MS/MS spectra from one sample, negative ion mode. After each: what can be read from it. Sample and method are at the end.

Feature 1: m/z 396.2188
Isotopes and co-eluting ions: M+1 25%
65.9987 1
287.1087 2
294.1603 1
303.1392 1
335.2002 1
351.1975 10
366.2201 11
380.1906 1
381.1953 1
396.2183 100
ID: Level 4: C24H31NO4 | [M-H]-. It comes off at 0.7 min. CE 77.
Annotated peaks: 65.9987 C3NO-; 303.1392 C21H19O2-; 351.1975 C23H27O3-; 381.1953 C23H27NO4-•; 396.2183 C24H30NO4- precursor

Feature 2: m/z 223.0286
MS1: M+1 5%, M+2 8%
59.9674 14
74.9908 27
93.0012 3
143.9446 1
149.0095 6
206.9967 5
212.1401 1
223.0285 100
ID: Precursor ion composition C7H11O6S-; no structure assigned. It comes off at 0.7 min. CE 77.
Annotated peaks: 74.9908 C2H3OS-; 93.0012 C2H5O2S-; 149.0095 C4H5O6-; 206.9967 C6H7O6S-; 223.0285 C7H11O6S- precursor

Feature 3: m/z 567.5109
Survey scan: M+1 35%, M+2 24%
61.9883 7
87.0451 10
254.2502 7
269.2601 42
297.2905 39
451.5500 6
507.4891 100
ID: C34H67N2O4-; most likely C32H64N2O2 as [M+CH3COO]-. No structure assigned. Likely class: Fatty Acyls. It comes off at 0.7 min. CE 77.
Annotated peaks: 87.0451 C4H7O2-; 254.2502 C16H32NO-; 269.2601 C16H33N2O-; 297.2905 C18H37N2O-; 507.4891 C32H63N2O2-
Ranked candidates for C32H64N2O2 [M+CH3COO]-: N-[2-(tetradecanoylamino)ethyl]hexadecanamide, CCCCCCCCCCCCCCCC(=O)NCCNC(=O)CCCCCCCCCCCCC, p=0.48; N-[4-(tetradecanoylamino)butyl]tetradecanamide, CCCCCCCCCCCCCC(=O)NCCCCNC(=O)CCCCCCCCCCCCC, p=0.03; none of these, p=0.49

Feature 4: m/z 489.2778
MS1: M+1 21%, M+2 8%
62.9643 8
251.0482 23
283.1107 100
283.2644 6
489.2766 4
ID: C28H42O5P-; most likely C28H43O5P as [M-H]-. No structure assigned. Likely class: Organic phosphoric acids and derivatives. It comes off at 0.7 min. CE 77.
Annotated peaks: 251.0482 C12H12O4P-; 283.1107 C14H20O4P-; 283.2644 C18H35O2-; 489.2766 C28H42O5P- precursor

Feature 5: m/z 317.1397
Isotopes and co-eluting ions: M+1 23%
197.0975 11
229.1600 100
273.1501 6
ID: C18H21O5-; most likely C18H22O5 as [M-H]-. No structure assigned. It comes off at 0.7 min. CE 77.
Annotated peaks: 197.0975 C14H13O-; 229.1600 C16H21O-; 273.1501 C17H21O3-

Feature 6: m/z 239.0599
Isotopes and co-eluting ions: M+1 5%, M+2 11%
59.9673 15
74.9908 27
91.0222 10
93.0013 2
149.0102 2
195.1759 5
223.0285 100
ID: Level 4: C8H16O6S | [M-H]-. It comes off at 0.7 min. CE 77.
Annotated peaks: 74.9908 C2H3OS-; 91.0222 C3H7OS-; 223.0285 C7H11O6S-

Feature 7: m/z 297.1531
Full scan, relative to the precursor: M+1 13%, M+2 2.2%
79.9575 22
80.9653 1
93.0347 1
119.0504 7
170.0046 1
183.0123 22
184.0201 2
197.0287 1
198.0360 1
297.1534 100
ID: Ion formula C16H25O3S-; adduct and structure open. Likely class: Benzene and substituted derivatives. May be an in-source fragment. It comes off at 0.8 min. CE 77.
Annotated peaks: 93.0347 C6H5O-; 119.0504 C8H7O-; 183.0123 C8H7O3S-; 184.0201 C8H8O3S-•; 297.1534 C16H25O3S- precursor

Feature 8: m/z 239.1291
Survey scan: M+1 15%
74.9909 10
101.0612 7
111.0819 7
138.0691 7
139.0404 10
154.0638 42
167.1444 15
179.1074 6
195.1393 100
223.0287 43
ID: C13H19O4-; most likely C13H20O4 as [M-H]-. No structure assigned. It comes off at 0.8 min. CE 77.
Annotated peaks: 101.0612 C5H9O2-; 111.0819 C7H11O-; 139.0404 C7H7O3-; 154.0638 C8H10O3-•; 167.1444 C11H19O-; 179.1074 C11H15O2-; 195.1393 C12H19O2-
Ranked candidates for C13H20O4 [M-H]-: CC(C)CC(=O)C1=C(O)C(CC(C)C)OC1=O, p=0.07; CC(C)(C)C(=O)C1(O)OC(=O)C=C1C(C)(C)C (in silico), p=0.07; none of these, p=0.86

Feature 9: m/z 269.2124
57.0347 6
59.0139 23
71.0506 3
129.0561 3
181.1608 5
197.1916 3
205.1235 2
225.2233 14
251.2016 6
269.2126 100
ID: Ion formula C16H29O3-; adduct and structure open. May be an in-source fragment. It comes off at 0.8 min. CE 77.
Annotated peaks: 57.0347 C3H5O-; 59.0139 C2H3O2-; 71.0506 C4H7O-; 129.0561 C6H9O3-; 181.1608 C12H21O-; 197.1916 C13H25O-; 225.2233 C15H29O-; 251.2016 C16H27O2-; 269.2126 C16H29O3- precursor

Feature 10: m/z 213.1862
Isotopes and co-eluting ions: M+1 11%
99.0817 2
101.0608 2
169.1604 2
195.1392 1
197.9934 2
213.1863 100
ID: C13H25O2-; most likely C13H26O2 as [M-H]-. No structure assigned. Likely class: Fatty Acyls. It comes off at 0.9 min. CE 77.
Annotated peaks: 99.0817 C6H11O-; 101.0608 C5H9O2-; 169.1604 C11H21O-; 213.1863 C13H25O2- precursor

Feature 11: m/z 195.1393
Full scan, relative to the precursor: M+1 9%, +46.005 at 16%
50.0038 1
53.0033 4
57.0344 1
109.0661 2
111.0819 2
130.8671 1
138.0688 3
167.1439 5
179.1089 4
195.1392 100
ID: C12H19O2-; most likely C12H20O2 as [M-H]-. No structure assigned. It comes off at 0.9 min. CE 77.
Annotated peaks: 53.0033 C3HO-; 57.0344 C3H5O-; 109.0661 C7H9O-; 111.0819 C7H11O-; 138.0688 C8H10O2-•; 167.1439 C11H19O-; 179.1089 C11H15O2-; 195.1392 C12H19O2- precursor
Ranked candidates for C12H20O2 [M-H]-: 3,4-ditert-butylcyclobutane-1,2-dione, CC(C)(C)C1C(=O)C(=O)C1C(C)(C)C, p=0.30; CC1CC(=O)C(=CO)CC1C(C)(C)C, p=0.11; 4,5-ditert-butylfuran-3-one, CC(C)(C)C1=C(C(C)(C)C)C(=O)CO1, p=0.06; 4,5-ditert-butyl-3H-furan-2-one, CC(C)(C)C1=C(C(C)(C)C)OC(=O)C1, p=0.03; none of these, p=0.50

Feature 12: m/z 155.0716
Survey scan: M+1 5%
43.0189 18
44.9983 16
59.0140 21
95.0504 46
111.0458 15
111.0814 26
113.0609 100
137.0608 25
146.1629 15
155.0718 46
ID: Ion formula C8H11O3-; adduct and structure open. It comes off at 0.9 min. CE 77.
Annotated peaks: 43.0189 C2H3O-; 44.9983 CHO2-; 59.0140 C2H3O2-; 95.0504 C6H7O-; 111.0458 C6H7O2-; 111.0814 C7H11O-; 113.0609 C6H9O2-; 137.0608 C8H9O2-; 155.0718 C8H11O3- precursor

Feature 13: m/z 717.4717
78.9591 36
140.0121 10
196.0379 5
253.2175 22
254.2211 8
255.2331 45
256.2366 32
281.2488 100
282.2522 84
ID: C38H70O10P-; most likely C38H71O10P as [M-H]-. No structure assigned. It comes off at 1.0 min. CE 77.
Annotated peaks: 78.9591 O3P-; 140.0121 C6H4O4-•; 253.2175 C16H29O2-; 255.2331 C16H31O2-; 281.2488 C18H33O2-

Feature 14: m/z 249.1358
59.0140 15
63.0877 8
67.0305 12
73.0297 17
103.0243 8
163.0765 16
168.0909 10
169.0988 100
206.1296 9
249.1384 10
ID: Ion formula C12H17N4O2-; adduct and structure open. It comes off at 1.0 min. CE 77.
Annotated peaks: 59.0140 C2H3O2-; 67.0305 C3H3N2-; 73.0297 C3H5O2-; 163.0765 C10H11O2-; 169.0988 C8H13N2O2-; 206.1296 C11H16N3O-; 249.1384 C12H17N4O2- precursor

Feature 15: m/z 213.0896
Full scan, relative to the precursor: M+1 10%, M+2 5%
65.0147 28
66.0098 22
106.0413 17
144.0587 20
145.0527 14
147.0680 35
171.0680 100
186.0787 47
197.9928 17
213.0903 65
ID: C10H9N6-; most likely C10H10N6 as [M-H]-. No structure assigned. It comes off at 1.3 min. CE 77.
Annotated peaks: 65.0147 C3HN2-; 106.0413 C5H4N3-; 145.0527 C7H5N4-; 147.0680 C7H7N4-; 171.0680 C9H7N4-; 186.0787 C9H8N5-; 213.0903 C10H9N6- precursor

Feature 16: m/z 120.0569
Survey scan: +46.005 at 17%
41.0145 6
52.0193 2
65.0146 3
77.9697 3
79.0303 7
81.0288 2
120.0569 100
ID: C6H6N3-; most likely C6H7N3 as [M-H]-. No structure assigned. It comes off at 1.4 min. CE 77.
Annotated peaks: 52.0193 C3H2N-; 65.0146 C3HN2-; 79.0303 C4H3N2-; 120.0569 C6H6N3- precursor
Ranked candidates for C6H7N3 [M-H]-: 2,5-dimethyl-1H-imidazole-4-carbonitrile, Cc1nc(C#N)c(C)[nH]1, p=0.07; 3,5-dimethyl-1H-pyrazole-4-carbonitrile, Cc1n[nH]c(C)c1C#N, p=0.06; none of these, p=0.87

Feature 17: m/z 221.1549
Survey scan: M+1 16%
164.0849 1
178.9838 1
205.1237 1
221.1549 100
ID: Ion formula C14H21O2-; adduct and structure open. Likely class: Benzene and substituted derivatives. May be an in-source fragment. It comes off at 1.4 min. CE 77.
Annotated peaks: 164.0849 C10H12O2-•; 205.1237 C13H17O2-; 221.1549 C14H21O2- precursor

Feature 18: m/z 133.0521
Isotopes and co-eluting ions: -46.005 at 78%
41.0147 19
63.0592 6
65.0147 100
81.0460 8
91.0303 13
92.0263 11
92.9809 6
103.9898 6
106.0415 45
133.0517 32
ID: Ion formula C6H5N4-; adduct and structure open. It comes off at 1.5 min. CE 77.
Annotated peaks: 65.0147 C3HN2-; 91.0303 C5H3N2-; 92.0263 C4H2N3-; 106.0415 C5H4N3-; 133.0517 C6H5N4- precursor

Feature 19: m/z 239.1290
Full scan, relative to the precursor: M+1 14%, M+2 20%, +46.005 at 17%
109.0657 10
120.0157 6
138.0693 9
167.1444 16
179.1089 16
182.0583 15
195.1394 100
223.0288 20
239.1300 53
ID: Ion formula C13H19O4-; adduct and structure open. It comes off at 1.5 min. CE 77.
Annotated peaks: 109.0657 C7H9O-; 167.1444 C11H19O-; 179.1089 C11H15O2-; 182.0583 C9H10O4-•; 195.1394 C12H19O2-; 239.1300 C13H19O4- precursor

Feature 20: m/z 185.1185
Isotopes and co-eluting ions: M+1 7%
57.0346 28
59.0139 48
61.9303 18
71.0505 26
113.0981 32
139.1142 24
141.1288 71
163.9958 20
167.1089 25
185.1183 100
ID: Ion formula C10H17O3-; adduct and structure open. It comes off at 1.6 min. CE 77.
Annotated peaks: 57.0346 C3H5O-; 59.0139 C2H3O2-; 71.0505 C4H7O-; 113.0981 C7H13O-; 141.1288 C9H17O-; 167.1089 C10H15O2-; 185.1183 C10H17O3- precursor

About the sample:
Organism or sample type: Escherichia coli
Acquired on: Thermo Orbitrap Exploris 240
Preparation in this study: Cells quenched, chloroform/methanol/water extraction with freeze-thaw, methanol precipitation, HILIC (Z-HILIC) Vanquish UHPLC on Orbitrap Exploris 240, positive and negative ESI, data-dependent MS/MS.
Strain: clinical isolate
Material: bacterial cell pellet
Dose: 4x MIC
Time: 4 h
Study: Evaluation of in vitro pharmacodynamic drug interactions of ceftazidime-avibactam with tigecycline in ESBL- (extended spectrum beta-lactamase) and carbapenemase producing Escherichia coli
